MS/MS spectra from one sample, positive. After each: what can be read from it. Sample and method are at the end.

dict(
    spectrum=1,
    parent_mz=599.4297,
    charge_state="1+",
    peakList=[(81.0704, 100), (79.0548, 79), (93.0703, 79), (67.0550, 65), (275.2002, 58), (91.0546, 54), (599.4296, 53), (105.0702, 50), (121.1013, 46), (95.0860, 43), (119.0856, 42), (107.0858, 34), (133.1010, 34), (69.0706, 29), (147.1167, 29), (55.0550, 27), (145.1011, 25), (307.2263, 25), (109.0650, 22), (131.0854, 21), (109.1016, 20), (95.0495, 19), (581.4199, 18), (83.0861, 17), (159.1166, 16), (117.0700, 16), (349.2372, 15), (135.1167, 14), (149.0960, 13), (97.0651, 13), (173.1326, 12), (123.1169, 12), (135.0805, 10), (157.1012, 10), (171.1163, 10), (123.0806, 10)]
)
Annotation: The ion is best explained as C37H59O6+. Collision energy 27.5.
Annotated peaks: m/z 599.4296 C37H59O6+ (precursor) | m/z 581.4199 C37H57O5+ | m/z 349.2372 C21H33O4+ | m/z 307.2263 C19H31O3+ | m/z 275.2002 C18H27O2+ | m/z 173.1326 C13H17+ | m/z 171.1163 C13H15+ | m/z 159.1166 C12H15+ | m/z 157.1012 C12H13+ | m/z 149.0960 C10H13O+ | m/z 147.1167 C11H15+ | m/z 145.1011 C11H13+ | m/z 135.1167 C10H15+ | m/z 135.0805 C9H11O+ | m/z 133.1010 C10H13+ | m/z 131.0854 C10H11+ | m/z 123.1169 C9H15+ | m/z 123.0806 C8H11O+ | m/z 121.1013 C9H13+ | m/z 119.0856 C9H11+ | m/z 117.0700 C9H9+ | m/z 109.1016 C8H13+ | m/z 109.0650 C7H9O+ | m/z 107.0858 C8H11+ | m/z 105.0702 C8H9+ | m/z 97.0651 C6H9O+ | m/z 95.0860 C7H11+ | m/z 95.0495 C6H7O+ | m/z 93.0703 C7H9+ | m/z 91.0546 C7H7+ | m/z 83.0861 C6H11+ | m/z 81.0704 C6H9+ | m/z 79.0548 C6H7+ | m/z 69.0706 C5H9+ | m/z 67.0550 C5H7+ | m/z 55.0550 C4H7+

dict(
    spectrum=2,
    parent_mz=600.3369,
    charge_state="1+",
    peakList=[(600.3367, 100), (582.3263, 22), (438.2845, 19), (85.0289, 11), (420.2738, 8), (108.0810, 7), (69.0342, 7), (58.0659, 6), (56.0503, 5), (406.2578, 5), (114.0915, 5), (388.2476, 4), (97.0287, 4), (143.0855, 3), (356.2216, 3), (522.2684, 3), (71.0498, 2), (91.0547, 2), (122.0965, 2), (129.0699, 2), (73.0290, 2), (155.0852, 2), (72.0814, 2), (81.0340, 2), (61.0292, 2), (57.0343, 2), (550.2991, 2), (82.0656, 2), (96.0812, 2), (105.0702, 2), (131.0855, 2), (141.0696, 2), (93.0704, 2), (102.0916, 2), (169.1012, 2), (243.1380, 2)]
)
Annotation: Composition C30H50NO11+; not identified further. Likely class: Prenol lipids. Confidence 1.00. Collision energy 27.5.
Annotated peaks: m/z 600.3367 C30H50NO11+ (precursor) | m/z 582.3263 C30H48NO10+ | m/z 550.2991 C29H44NO9+ | m/z 522.2684 C27H40NO9+ | m/z 438.2845 C24H40NO6+ | m/z 420.2738 C24H38NO5+ | m/z 406.2578 C23H36NO5+ | m/z 388.2476 C23H34NO4+ | m/z 243.1380 C16H19O2+ | m/z 169.1012 C13H13+ | m/z 155.0852 C12H11+ | m/z 143.0855 C11H11+ | m/z 141.0696 C11H9+ | m/z 131.0855 C10H11+ | m/z 129.0699 C10H9+ | m/z 122.0965 C8H12N+ | m/z 114.0915 C6H12NO+ | m/z 108.0810 C7H10N+ | m/z 105.0702 C8H9+ | m/z 102.0916 C5H12NO+ | m/z 97.0287 C5H5O2+ | m/z 96.0812 C6H10N+ | m/z 93.0704 C7H9+ | m/z 91.0547 C7H7+ | m/z 85.0289 C4H5O2+ | m/z 82.0656 C5H8N+ | m/z 81.0340 C5H5O+ | m/z 73.0290 C3H5O2+ | m/z 72.0814 C4H10N+ | m/z 71.0498 C4H7O+ | m/z 69.0342 C4H5O+ | m/z 61.0292 C2H5O2+ | m/z 58.0659 C3H8N+ | m/z 57.0343 C3H5O+ | m/z 56.0503 C3H6N+

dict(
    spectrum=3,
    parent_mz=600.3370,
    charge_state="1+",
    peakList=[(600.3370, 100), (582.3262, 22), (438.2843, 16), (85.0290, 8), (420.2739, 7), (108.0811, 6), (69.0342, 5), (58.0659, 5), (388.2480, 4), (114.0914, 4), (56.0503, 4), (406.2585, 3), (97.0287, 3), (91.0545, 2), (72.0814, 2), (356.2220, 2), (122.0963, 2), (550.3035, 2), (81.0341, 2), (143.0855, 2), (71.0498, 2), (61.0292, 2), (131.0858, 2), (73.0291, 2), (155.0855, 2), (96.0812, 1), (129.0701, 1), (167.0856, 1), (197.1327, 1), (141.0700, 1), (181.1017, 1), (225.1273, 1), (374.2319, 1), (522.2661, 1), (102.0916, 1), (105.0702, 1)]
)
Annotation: Composition C30H50NO11+; not identified further. Likely class: Prenol lipids. Confidence 1.00. Collision energy 27.5.
Annotated peaks: m/z 600.3370 C30H50NO11+ (precursor) | m/z 582.3262 C30H48NO10+ | m/z 550.3035 C29H44NO9+ | m/z 438.2843 C24H40NO6+ | m/z 420.2739 C24H38NO5+ | m/z 406.2585 C23H36NO5+ | m/z 388.2480 C23H34NO4+ | m/z 374.2319 C22H32NO4+ | m/z 225.1273 C16H17O+ | m/z 197.1327 C15H17+ | m/z 181.1017 C14H13+ | m/z 167.0856 C13H11+ | m/z 155.0855 C12H11+ | m/z 143.0855 C11H11+ | m/z 141.0700 C11H9+ | m/z 131.0858 C10H11+ | m/z 129.0701 C10H9+ | m/z 122.0963 C8H12N+ | m/z 114.0914 C6H12NO+ | m/z 108.0811 C7H10N+ | m/z 105.0702 C8H9+ | m/z 102.0916 C5H12NO+ | m/z 97.0287 C5H5O2+ | m/z 96.0812 C6H10N+ | m/z 91.0545 C7H7+ | m/z 85.0290 C4H5O2+ | m/z 81.0341 C5H5O+ | m/z 73.0291 C3H5O2+ | m/z 72.0814 C4H10N+ | m/z 71.0498 C4H7O+ | m/z 69.0342 C4H5O+ | m/z 61.0292 C2H5O2+ | m/z 58.0659 C3H8N+ | m/z 56.0503 C3H6N+

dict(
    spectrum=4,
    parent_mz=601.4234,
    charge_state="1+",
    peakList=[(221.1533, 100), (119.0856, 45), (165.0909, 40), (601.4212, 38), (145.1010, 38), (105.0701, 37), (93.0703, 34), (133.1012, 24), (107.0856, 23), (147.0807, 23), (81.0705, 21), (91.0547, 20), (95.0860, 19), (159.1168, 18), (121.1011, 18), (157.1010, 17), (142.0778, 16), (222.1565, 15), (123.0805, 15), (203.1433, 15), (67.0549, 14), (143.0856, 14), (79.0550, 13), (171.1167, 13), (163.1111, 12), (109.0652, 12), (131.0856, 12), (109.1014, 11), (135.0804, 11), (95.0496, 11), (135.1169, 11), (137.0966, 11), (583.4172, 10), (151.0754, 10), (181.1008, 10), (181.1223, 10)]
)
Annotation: Composition C40H57O4+; not identified further. Likely class: Prenol lipids. Confidence 0.98. Collision energy 27.5.
Annotated peaks: m/z 601.4212 C40H57O4+ (precursor) | m/z 583.4172 C40H55O3+ | m/z 221.1533 C14H21O2+ | m/z 203.1433 C14H19O+ | m/z 181.1223 C11H17O2+ | m/z 181.1008 C14H13+ | m/z 171.1167 C13H15+ | m/z 165.0909 C10H13O2+ | m/z 163.1111 C11H15O+ | m/z 159.1168 C12H15+ | m/z 157.1010 C12H13+ | m/z 151.0754 C9H11O2+ | m/z 147.0807 C10H11O+ | m/z 145.1010 C11H13+ | m/z 143.0856 C11H11+ | m/z 142.0778 C11H10+• | m/z 137.0966 C9H13O+ | m/z 135.1169 C10H15+ | m/z 135.0804 C9H11O+ | m/z 133.1012 C10H13+ | m/z 131.0856 C10H11+ | m/z 123.0805 C8H11O+ | m/z 121.1011 C9H13+ | m/z 119.0856 C9H11+ | m/z 109.1014 C8H13+ | m/z 109.0652 C7H9O+ | m/z 107.0856 C8H11+ | m/z 105.0701 C8H9+ | m/z 95.0860 C7H11+ | m/z 95.0496 C6H7O+ | m/z 93.0703 C7H9+ | m/z 91.0547 C7H7+ | m/z 81.0705 C6H9+ | m/z 79.0550 C6H7+ | m/z 67.0549 C5H7+

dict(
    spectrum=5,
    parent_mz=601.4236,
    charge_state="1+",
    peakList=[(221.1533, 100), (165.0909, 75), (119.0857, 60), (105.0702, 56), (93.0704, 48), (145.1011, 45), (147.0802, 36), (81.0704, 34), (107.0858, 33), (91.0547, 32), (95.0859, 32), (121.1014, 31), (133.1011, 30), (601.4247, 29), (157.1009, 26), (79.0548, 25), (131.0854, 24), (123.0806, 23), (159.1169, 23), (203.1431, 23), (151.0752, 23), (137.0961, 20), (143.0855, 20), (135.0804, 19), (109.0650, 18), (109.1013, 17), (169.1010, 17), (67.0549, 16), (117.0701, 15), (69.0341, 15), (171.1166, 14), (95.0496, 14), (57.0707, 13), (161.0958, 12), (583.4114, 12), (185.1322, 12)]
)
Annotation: Composition C40H57O4+; not identified further. Likely class: Prenol lipids. Confidence 0.98. Collision energy 27.5.
Annotated peaks: m/z 601.4247 C40H57O4+ (precursor) | m/z 221.1533 C14H21O2+ | m/z 203.1431 C14H19O+ | m/z 185.1322 C14H17+ | m/z 171.1166 C13H15+ | m/z 169.1010 C13H13+ | m/z 165.0909 C10H13O2+ | m/z 161.0958 C11H13O+ | m/z 159.1169 C12H15+ | m/z 157.1009 C12H13+ | m/z 151.0752 C9H11O2+ | m/z 147.0802 C10H11O+ | m/z 145.1011 C11H13+ | m/z 143.0855 C11H11+ | m/z 137.0961 C9H13O+ | m/z 135.0804 C9H11O+ | m/z 133.1011 C10H13+ | m/z 131.0854 C10H11+ | m/z 123.0806 C8H11O+ | m/z 121.1014 C9H13+ | m/z 119.0857 C9H11+ | m/z 117.0701 C9H9+ | m/z 109.1013 C8H13+ | m/z 109.0650 C7H9O+ | m/z 107.0858 C8H11+ | m/z 105.0702 C8H9+ | m/z 95.0859 C7H11+ | m/z 95.0496 C6H7O+ | m/z 93.0704 C7H9+ | m/z 91.0547 C7H7+ | m/z 81.0704 C6H9+ | m/z 79.0548 C6H7+ | m/z 69.0341 C4H5O+ | m/z 67.0549 C5H7+ | m/z 57.0707 C4H9+

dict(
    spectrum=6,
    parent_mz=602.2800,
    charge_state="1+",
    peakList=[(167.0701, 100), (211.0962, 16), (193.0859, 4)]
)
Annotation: C28H44NO13+; most likely C28H40O13 as [M+NH4]+. No structure assigned. Confidence 1.00. Collision energy 27.5.
Annotated peaks: m/z 211.0962 C11H15O4+ | m/z 167.0701 C9H11O3+
Ranked candidates for C28H40O13 [M+NH4]+: COc1cc(CCCO)cc(OC)c1OC(CO)Cc1cc(OC)c(OC2OC(CO)C(O)C(O)C2O)c(OC)c1, p=14% | COc1cc(CC(COC2OC(CO)C(O)C(O)C2O)Oc2c(OC)cc(CCCO)cc2OC)cc(OC)c1O (in silico), p=5% | COc1cc(CC(CO)C(COC2OC(CO)C(O)C(O)C2O)Cc2cc(OC)c(O)c(OC)c2)cc(OC)c1O, p=3% | other, p=78%

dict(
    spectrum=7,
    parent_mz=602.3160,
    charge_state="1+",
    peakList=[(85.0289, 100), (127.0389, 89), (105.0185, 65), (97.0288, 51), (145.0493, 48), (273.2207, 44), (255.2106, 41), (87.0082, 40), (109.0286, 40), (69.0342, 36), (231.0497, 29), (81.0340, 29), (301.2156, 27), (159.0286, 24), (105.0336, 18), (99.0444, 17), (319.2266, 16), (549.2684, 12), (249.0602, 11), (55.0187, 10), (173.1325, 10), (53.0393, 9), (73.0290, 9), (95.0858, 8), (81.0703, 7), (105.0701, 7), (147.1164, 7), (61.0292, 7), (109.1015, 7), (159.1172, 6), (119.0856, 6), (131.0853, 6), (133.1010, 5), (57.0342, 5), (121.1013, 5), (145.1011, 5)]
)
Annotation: C29H48NO12+; most likely C29H44O12 as [M+NH4]+. No structure assigned. Likely class: Prenol lipids. Confidence 0.99. Collision energy 27.5.
Annotated peaks: m/z 549.2684 C29H41O10+ | m/z 319.2266 C20H31O3+ | m/z 301.2156 C20H29O2+ | m/z 273.2207 C19H29O+ | m/z 255.2106 C19H27+ | m/z 249.0602 C9H13O8+ | m/z 231.0497 C9H11O7+ | m/z 173.1325 C13H17+ | m/z 159.1172 C12H15+ | m/z 159.0286 C6H7O5+ | m/z 147.1164 C11H15+ | m/z 145.1011 C11H13+ | m/z 145.0493 C6H9O4+ | m/z 133.1010 C10H13+ | m/z 131.0853 C10H11+ | m/z 127.0389 C6H7O3+ | m/z 121.1013 C9H13+ | m/z 119.0856 C9H11+ | m/z 109.1015 C8H13+ | m/z 109.0286 C6H5O2+ | m/z 105.0701 C8H9+ | m/z 105.0336 C7H5O+ | m/z 105.0185 C3H5O4+ | m/z 99.0444 C5H7O2+ | m/z 97.0288 C5H5O2+ | m/z 95.0858 C7H11+ | m/z 87.0082 C3H3O3+ | m/z 85.0289 C4H5O2+ | m/z 81.0703 C6H9+ | m/z 81.0340 C5H5O+ | m/z 73.0290 C3H5O2+ | m/z 69.0342 C4H5O+ | m/z 61.0292 C2H5O2+ | m/z 57.0342 C3H5O+ | m/z 55.0187 C3H3O+ | m/z 53.0393 C4H5+

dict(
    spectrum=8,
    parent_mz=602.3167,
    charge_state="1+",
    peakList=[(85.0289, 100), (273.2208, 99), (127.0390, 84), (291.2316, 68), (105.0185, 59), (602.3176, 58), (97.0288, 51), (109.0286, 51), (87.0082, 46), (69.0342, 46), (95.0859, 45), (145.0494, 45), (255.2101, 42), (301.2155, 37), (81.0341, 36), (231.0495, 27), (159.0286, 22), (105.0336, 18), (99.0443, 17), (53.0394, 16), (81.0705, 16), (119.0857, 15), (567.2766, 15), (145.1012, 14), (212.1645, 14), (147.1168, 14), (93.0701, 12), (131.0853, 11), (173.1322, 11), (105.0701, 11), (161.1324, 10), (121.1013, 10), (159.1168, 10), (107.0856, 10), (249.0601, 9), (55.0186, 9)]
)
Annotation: C29H48NO12+; most likely C29H44O12 as [M+NH4]+. No structure assigned. Likely class: Prenol lipids. Confidence 0.99. Collision energy 27.5.
Annotated peaks: m/z 602.3176 C29H48NO12+ (precursor) | m/z 301.2155 C20H29O2+ | m/z 291.2316 C19H31O2+ | m/z 273.2208 C19H29O+ | m/z 255.2101 C19H27+ | m/z 249.0601 C9H13O8+ | m/z 231.0495 C9H11O7+ | m/z 212.1645 C12H22NO2+ | m/z 173.1322 C13H17+ | m/z 161.1324 C12H17+ | m/z 159.1168 C12H15+ | m/z 159.0286 C6H7O5+ | m/z 147.1168 C11H15+ | m/z 145.1012 C11H13+ | m/z 145.0494 C6H9O4+ | m/z 131.0853 C10H11+ | m/z 127.0390 C6H7O3+ | m/z 121.1013 C9H13+ | m/z 119.0857 C9H11+ | m/z 109.0286 C6H5O2+ | m/z 107.0856 C8H11+ | m/z 105.0701 C8H9+ | m/z 105.0336 C7H5O+ | m/z 105.0185 C3H5O4+ | m/z 99.0443 C5H7O2+ | m/z 97.0288 C5H5O2+ | m/z 95.0859 C7H11+ | m/z 93.0701 C7H9+ | m/z 87.0082 C3H3O3+ | m/z 85.0289 C4H5O2+ | m/z 81.0705 C6H9+ | m/z 81.0341 C5H5O+ | m/z 69.0342 C4H5O+ | m/z 55.0186 C3H3O+ | m/z 53.0394 C4H5+

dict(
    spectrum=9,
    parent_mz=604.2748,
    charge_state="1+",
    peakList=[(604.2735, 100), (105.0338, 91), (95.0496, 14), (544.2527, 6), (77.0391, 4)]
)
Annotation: Composition C31H42NO11+; not identified further. Confidence 0.99. Collision energy 27.5.
Annotated peaks: m/z 604.2735 C31H42NO11+ (precursor) | m/z 544.2527 C29H38NO9+ | m/z 105.0338 C7H5O+ | m/z 95.0496 C6H7O+ | m/z 77.0391 C6H5+

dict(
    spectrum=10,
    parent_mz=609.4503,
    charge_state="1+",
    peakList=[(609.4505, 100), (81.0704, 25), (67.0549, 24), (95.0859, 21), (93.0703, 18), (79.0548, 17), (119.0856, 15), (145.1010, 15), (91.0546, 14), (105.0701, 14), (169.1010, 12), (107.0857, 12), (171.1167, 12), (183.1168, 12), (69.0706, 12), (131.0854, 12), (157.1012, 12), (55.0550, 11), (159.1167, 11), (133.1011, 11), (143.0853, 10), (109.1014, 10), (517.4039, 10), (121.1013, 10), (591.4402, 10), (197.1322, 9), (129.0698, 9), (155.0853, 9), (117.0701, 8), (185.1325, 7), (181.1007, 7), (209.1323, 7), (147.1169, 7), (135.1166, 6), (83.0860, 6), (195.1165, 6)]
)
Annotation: Composition C39H61O5+; not identified further. Confidence 0.95. Collision energy 27.5.
Annotated peaks: m/z 609.4505 C39H61O5+ (precursor) | m/z 591.4402 C39H59O4+ | m/z 517.4039 C36H53O2+ | m/z 209.1323 C16H17+ | m/z 197.1322 C15H17+ | m/z 195.1165 C15H15+ | m/z 185.1325 C14H17+ | m/z 183.1168 C14H15+ | m/z 181.1007 C14H13+ | m/z 171.1167 C13H15+ | m/z 169.1010 C13H13+ | m/z 159.1167 C12H15+ | m/z 157.1012 C12H13+ | m/z 155.0853 C12H11+ | m/z 147.1169 C11H15+ | m/z 145.1010 C11H13+ | m/z 143.0853 C11H11+ | m/z 135.1166 C10H15+ | m/z 133.1011 C10H13+ | m/z 131.0854 C10H11+ | m/z 129.0698 C10H9+ | m/z 121.1013 C9H13+ | m/z 119.0856 C9H11+ | m/z 117.0701 C9H9+ | m/z 109.1014 C8H13+ | m/z 107.0857 C8H11+ | m/z 105.0701 C8H9+ | m/z 95.0859 C7H11+ | m/z 93.0703 C7H9+ | m/z 91.0546 C7H7+ | m/z 83.0860 C6H11+ | m/z 81.0704 C6H9+ | m/z 79.0548 C6H7+ | m/z 69.0706 C5H9+ | m/z 67.0549 C5H7+ | m/z 55.0550 C4H7+

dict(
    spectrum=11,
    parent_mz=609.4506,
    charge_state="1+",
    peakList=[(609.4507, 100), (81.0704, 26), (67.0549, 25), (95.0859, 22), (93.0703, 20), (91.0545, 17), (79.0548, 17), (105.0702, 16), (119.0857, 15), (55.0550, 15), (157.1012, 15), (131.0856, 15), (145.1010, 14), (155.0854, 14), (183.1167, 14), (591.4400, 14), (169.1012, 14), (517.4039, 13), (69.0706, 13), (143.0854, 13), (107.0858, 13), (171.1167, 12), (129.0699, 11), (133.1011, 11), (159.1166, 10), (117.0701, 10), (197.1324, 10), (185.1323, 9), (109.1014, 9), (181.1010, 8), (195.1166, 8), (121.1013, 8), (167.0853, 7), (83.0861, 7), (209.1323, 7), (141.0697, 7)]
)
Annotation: Level 3: related to DG 36:6, with -H4 (-4.0313 Da). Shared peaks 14, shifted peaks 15. That gives C39H60O5 ([M+H]+). The link is tentative. Collision energy 27.5.
Annotated peaks: m/z 609.4507 C39H61O5+ (precursor) | m/z 197.1324 C15H17+ | m/z 195.1166 C15H15+ | m/z 185.1323 C14H17+ | m/z 183.1167 C14H15+ | m/z 181.1010 C14H13+ | m/z 171.1167 C13H15+ | m/z 169.1012 C13H13+ | m/z 167.0853 C13H11+ | m/z 159.1166 C12H15+ | m/z 157.1012 C12H13+ | m/z 155.0854 C12H11+ | m/z 145.1010 C11H13+ | m/z 143.0854 C11H11+ | m/z 141.0697 C11H9+ | m/z 133.1011 C10H13+ | m/z 131.0856 C10H11+ | m/z 129.0699 C10H9+ | m/z 121.1013 C9H13+ | m/z 119.0857 C9H11+ | m/z 117.0701 C9H9+ | m/z 109.1014 C8H13+ | m/z 107.0858 C8H11+ | m/z 105.0702 C8H9+ | m/z 95.0859 C7H11+ | m/z 93.0703 C7H9+ | m/z 91.0545 C7H7+ | m/z 83.0861 C6H11+ | m/z 81.0704 C6H9+ | m/z 79.0548 C6H7+ | m/z 69.0706 C5H9+ | m/z 67.0549 C5H7+ | m/z 55.0550 C4H7+

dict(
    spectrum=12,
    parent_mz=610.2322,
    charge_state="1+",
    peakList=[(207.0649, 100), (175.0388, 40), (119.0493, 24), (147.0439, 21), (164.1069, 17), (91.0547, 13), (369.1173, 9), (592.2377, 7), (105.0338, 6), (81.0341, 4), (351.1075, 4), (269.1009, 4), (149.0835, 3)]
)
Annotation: C25H40NO16+; most likely C25H36O16 as [M+NH4]+. No structure assigned. Confidence 0.95. Collision energy 27.5.
Annotated peaks: m/z 369.1173 C17H21O9+ | m/z 207.0649 C11H11O4+ | m/z 175.0388 C10H7O3+ | m/z 164.1069 C10H14NO+ | m/z 147.0439 C9H7O2+ | m/z 119.0493 C8H7O+ | m/z 105.0338 C7H5O+ | m/z 91.0547 C7H7+ | m/z 81.0341 C5H5O+

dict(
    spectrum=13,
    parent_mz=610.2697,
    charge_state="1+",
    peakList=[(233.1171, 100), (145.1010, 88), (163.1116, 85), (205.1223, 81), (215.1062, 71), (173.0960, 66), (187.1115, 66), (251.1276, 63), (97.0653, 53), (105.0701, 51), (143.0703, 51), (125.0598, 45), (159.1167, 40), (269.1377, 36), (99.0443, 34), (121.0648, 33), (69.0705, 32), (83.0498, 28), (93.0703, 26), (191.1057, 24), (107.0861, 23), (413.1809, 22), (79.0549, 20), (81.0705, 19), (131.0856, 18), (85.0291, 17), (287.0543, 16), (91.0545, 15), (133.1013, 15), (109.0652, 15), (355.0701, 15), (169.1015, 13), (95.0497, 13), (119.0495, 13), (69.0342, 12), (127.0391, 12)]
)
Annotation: C26H44NO15+; most likely C26H40O15 as [M+NH4]+. No structure assigned. Confidence 0.97. Collision energy 27.5.
Annotated peaks: m/z 413.1809 C20H29O9+ | m/z 287.0543 C15H11O6+ | m/z 269.1377 C14H21O5+ | m/z 251.1276 C14H19O4+ | m/z 233.1171 C14H17O3+ | m/z 215.1062 C14H15O2+ | m/z 205.1223 C13H17O2+ | m/z 187.1115 C13H15O+ | m/z 173.0960 C12H13O+ | m/z 169.1015 C13H13+ | m/z 163.1116 C11H15O+ | m/z 159.1167 C12H15+ | m/z 145.1010 C11H13+ | m/z 143.0703 C7H11O3+ | m/z 133.1013 C10H13+ | m/z 131.0856 C10H11+ | m/z 127.0391 C6H7O3+ | m/z 125.0598 C7H9O2+ | m/z 121.0648 C8H9O+ | m/z 119.0495 C8H7O+ | m/z 109.0652 C7H9O+ | m/z 107.0861 C8H11+ | m/z 105.0701 C8H9+ | m/z 99.0443 C5H7O2+ | m/z 97.0653 C6H9O+ | m/z 95.0497 C6H7O+ | m/z 93.0703 C7H9+ | m/z 91.0545 C7H7+ | m/z 85.0291 C4H5O2+ | m/z 83.0498 C5H7O+ | m/z 81.0705 C6H9+ | m/z 79.0549 C6H7+ | m/z 69.0705 C5H9+ | m/z 69.0342 C4H5O+

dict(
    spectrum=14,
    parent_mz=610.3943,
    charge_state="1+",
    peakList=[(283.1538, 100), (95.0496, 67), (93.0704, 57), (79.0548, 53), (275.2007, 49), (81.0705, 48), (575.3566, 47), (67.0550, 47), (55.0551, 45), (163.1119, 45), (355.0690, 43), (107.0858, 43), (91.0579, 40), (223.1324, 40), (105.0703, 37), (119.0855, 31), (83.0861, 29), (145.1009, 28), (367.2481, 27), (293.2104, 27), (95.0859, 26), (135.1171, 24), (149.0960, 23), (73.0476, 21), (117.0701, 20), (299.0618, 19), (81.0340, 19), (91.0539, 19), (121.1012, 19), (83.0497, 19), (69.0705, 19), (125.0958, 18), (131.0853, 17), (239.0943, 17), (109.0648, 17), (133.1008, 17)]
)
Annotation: C33H56NO9+; most likely C33H52O9 as [M+NH4]+. No structure assigned. Confidence 0.91. Collision energy 27.5.
Annotated peaks: m/z 575.3566 C33H51O8+ | m/z 367.2481 C21H35O5+ | m/z 293.2104 C18H29O3+ | m/z 283.1538 C15H23O5+ | m/z 275.2007 C18H27O2+ | m/z 239.0943 C15H13NO2+• | m/z 223.1324 C13H19O3+ | m/z 163.1119 C11H15O+ | m/z 149.0960 C10H13O+ | m/z 145.1009 C11H13+ | m/z 135.1171 C10H15+ | m/z 133.1008 C10H13+ | m/z 131.0853 C10H11+ | m/z 125.0958 C8H13O+ | m/z 121.1012 C9H13+ | m/z 119.0855 C9H11+ | m/z 117.0701 C9H9+ | m/z 109.0648 C7H9O+ | m/z 107.0858 C8H11+ | m/z 105.0703 C8H9+ | m/z 95.0859 C7H11+ | m/z 95.0496 C6H7O+ | m/z 93.0704 C7H9+ | m/z 91.0539 C7H7+ | m/z 83.0861 C6H11+ | m/z 83.0497 C5H7O+ | m/z 81.0705 C6H9+ | m/z 81.0340 C5H5O+ | m/z 79.0548 C6H7+ | m/z 69.0705 C5H9+ | m/z 67.0550 C5H7+ | m/z 55.0551 C4H7+

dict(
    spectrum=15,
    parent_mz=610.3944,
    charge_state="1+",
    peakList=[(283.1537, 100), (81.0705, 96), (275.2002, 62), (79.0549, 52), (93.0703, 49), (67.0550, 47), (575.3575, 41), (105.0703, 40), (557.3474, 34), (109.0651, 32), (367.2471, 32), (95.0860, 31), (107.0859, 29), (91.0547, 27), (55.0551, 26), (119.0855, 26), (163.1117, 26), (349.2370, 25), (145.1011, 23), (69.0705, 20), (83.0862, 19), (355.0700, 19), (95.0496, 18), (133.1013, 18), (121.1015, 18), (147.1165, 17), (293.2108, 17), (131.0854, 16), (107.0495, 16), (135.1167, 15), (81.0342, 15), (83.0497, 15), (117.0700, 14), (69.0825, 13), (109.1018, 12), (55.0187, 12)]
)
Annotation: C33H56NO9+; most likely C33H52O9 as [M+NH4]+. No structure assigned. Confidence 0.93. Collision energy 27.5.
Annotated peaks: m/z 575.3575 C33H51O8+ | m/z 557.3474 C33H49O7+ | m/z 367.2471 C21H35O5+ | m/z 349.2370 C21H33O4+ | m/z 293.2108 C18H29O3+ | m/z 283.1537 C15H23O5+ | m/z 275.2002 C18H27O2+ | m/z 163.1117 C11H15O+ | m/z 147.1165 C11H15+ | m/z 145.1011 C11H13+ | m/z 135.1167 C10H15+ | m/z 133.1013 C10H13+ | m/z 131.0854 C10H11+ | m/z 121.1015 C9H13+ | m/z 119.0855 C9H11+ | m/z 117.0700 C9H9+ | m/z 109.1018 C8H13+ | m/z 109.0651 C7H9O+ | m/z 107.0859 C8H11+ | m/z 107.0495 C7H7O+ | m/z 105.0703 C8H9+ | m/z 95.0860 C7H11+ | m/z 95.0496 C6H7O+ | m/z 93.0703 C7H9+ | m/z 91.0547 C7H7+ | m/z 83.0862 C6H11+ | m/z 83.0497 C5H7O+ | m/z 81.0705 C6H9+ | m/z 81.0342 C5H5O+ | m/z 79.0549 C6H7+ | m/z 69.0705 C5H9+ | m/z 67.0550 C5H7+ | m/z 55.0551 C4H7+ | m/z 55.0187 C3H3O+

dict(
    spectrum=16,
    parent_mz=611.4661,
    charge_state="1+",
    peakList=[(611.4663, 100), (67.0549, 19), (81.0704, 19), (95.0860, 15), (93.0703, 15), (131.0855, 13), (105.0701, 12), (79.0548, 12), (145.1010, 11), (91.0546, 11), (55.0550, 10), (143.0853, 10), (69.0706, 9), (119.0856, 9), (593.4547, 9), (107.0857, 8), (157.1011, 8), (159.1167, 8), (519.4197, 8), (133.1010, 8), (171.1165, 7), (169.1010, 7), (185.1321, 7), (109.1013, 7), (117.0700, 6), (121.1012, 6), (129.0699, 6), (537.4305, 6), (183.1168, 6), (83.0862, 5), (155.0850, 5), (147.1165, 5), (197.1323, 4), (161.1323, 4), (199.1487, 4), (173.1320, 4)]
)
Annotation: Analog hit: DG 36:6 | [M+H]+ | delta -2.0157 | -H2. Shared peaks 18, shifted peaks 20. That gives C39H62O5 ([M+H]+). Most simply two fewer hydrogens (one more ring or double bond), position undetermined. Treat the relationship as a lead only. Collision energy 27.5.
Annotated peaks: m/z 611.4663 C39H63O5+ (precursor) | m/z 199.1487 C15H19+ | m/z 197.1323 C15H17+ | m/z 185.1321 C14H17+ | m/z 183.1168 C14H15+ | m/z 173.1320 C13H17+ | m/z 171.1165 C13H15+ | m/z 169.1010 C13H13+ | m/z 161.1323 C12H17+ | m/z 159.1167 C12H15+ | m/z 157.1011 C12H13+ | m/z 155.0850 C12H11+ | m/z 147.1165 C11H15+ | m/z 145.1010 C11H13+ | m/z 143.0853 C11H11+ | m/z 133.1010 C10H13+ | m/z 131.0855 C10H11+ | m/z 129.0699 C10H9+ | m/z 121.1012 C9H13+ | m/z 119.0856 C9H11+ | m/z 117.0700 C9H9+ | m/z 109.1013 C8H13+ | m/z 107.0857 C8H11+ | m/z 105.0701 C8H9+ | m/z 95.0860 C7H11+ | m/z 93.0703 C7H9+ | m/z 91.0546 C7H7+ | m/z 83.0862 C6H11+ | m/z 81.0704 C6H9+ | m/z 79.0548 C6H7+ | m/z 69.0706 C5H9+ | m/z 67.0549 C5H7+ | m/z 55.0550 C4H7+

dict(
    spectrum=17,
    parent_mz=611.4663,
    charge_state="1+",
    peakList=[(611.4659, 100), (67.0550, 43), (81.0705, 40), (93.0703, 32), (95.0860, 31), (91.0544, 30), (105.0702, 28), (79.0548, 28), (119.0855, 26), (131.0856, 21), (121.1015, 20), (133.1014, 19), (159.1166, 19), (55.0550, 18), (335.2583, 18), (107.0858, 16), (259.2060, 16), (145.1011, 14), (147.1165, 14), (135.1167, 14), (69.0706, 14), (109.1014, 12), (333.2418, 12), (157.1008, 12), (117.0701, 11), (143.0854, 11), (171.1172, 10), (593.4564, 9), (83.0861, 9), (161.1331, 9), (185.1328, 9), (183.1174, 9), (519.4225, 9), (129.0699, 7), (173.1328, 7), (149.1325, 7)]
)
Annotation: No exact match. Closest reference: DG 36:6 ([M+H]+ 613.4827), shifted by -2.0157 (-H2). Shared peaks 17, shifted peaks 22. That gives C39H62O5 ([M+H]+). Probably two fewer hydrogens (one more ring or double bond); the site is not known. Treat the relationship as a lead only. Collision energy 27.5.
Annotated peaks: m/z 611.4659 C39H63O5+ (precursor) | m/z 335.2583 C21H35O3+ | m/z 333.2418 C21H33O3+ | m/z 259.2060 C18H27O+ | m/z 185.1328 C14H17+ | m/z 183.1174 C14H15+ | m/z 173.1328 C13H17+ | m/z 171.1172 C13H15+ | m/z 161.1331 C12H17+ | m/z 159.1166 C12H15+ | m/z 157.1008 C12H13+ | m/z 149.1325 C11H17+ | m/z 147.1165 C11H15+ | m/z 145.1011 C11H13+ | m/z 143.0854 C11H11+ | m/z 135.1167 C10H15+ | m/z 133.1014 C10H13+ | m/z 131.0856 C10H11+ | m/z 129.0699 C10H9+ | m/z 121.1015 C9H13+ | m/z 119.0855 C9H11+ | m/z 117.0701 C9H9+ | m/z 109.1014 C8H13+ | m/z 107.0858 C8H11+ | m/z 105.0702 C8H9+ | m/z 95.0860 C7H11+ | m/z 93.0703 C7H9+ | m/z 91.0544 C7H7+ | m/z 83.0861 C6H11+ | m/z 81.0705 C6H9+ | m/z 79.0548 C6H7+ | m/z 69.0706 C5H9+ | m/z 67.0550 C5H7+ | m/z 55.0550 C4H7+

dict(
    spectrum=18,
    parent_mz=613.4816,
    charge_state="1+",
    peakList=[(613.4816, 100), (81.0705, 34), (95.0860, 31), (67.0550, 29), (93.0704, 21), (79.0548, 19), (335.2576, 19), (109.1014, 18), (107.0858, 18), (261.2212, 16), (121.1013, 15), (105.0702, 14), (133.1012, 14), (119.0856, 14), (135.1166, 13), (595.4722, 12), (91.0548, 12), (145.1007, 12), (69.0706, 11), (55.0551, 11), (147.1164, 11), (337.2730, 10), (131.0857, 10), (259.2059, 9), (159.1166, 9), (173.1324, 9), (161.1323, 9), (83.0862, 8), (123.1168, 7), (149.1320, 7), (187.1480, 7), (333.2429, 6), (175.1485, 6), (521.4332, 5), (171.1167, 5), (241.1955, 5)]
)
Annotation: C39H65O5+; most likely C39H64O5 as [M+H]+. No structure assigned. Likely class: Glycerolipids. Confidence 0.97. Collision energy 27.5.
Annotated peaks: m/z 613.4816 C39H65O5+ (precursor) | m/z 595.4722 C39H63O4+ | m/z 337.2730 C21H37O3+ | m/z 335.2576 C21H35O3+ | m/z 333.2429 C21H33O3+ | m/z 261.2212 C18H29O+ | m/z 259.2059 C18H27O+ | m/z 241.1955 C18H25+ | m/z 187.1480 C14H19+ | m/z 175.1485 C13H19+ | m/z 173.1324 C13H17+ | m/z 171.1167 C13H15+ | m/z 161.1323 C12H17+ | m/z 159.1166 C12H15+ | m/z 149.1320 C11H17+ | m/z 147.1164 C11H15+ | m/z 145.1007 C11H13+ | m/z 135.1166 C10H15+ | m/z 133.1012 C10H13+ | m/z 131.0857 C10H11+ | m/z 123.1168 C9H15+ | m/z 121.1013 C9H13+ | m/z 119.0856 C9H11+ | m/z 109.1014 C8H13+ | m/z 107.0858 C8H11+ | m/z 105.0702 C8H9+ | m/z 95.0860 C7H11+ | m/z 93.0704 C7H9+ | m/z 91.0548 C7H7+ | m/z 83.0862 C6H11+ | m/z 81.0705 C6H9+ | m/z 79.0548 C6H7+ | m/z 69.0706 C5H9+ | m/z 67.0550 C5H7+ | m/z 55.0551 C4H7+

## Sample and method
Organism listed for the study: Aconitum carmichaelii
MS platform: Q Exactive
Dataset: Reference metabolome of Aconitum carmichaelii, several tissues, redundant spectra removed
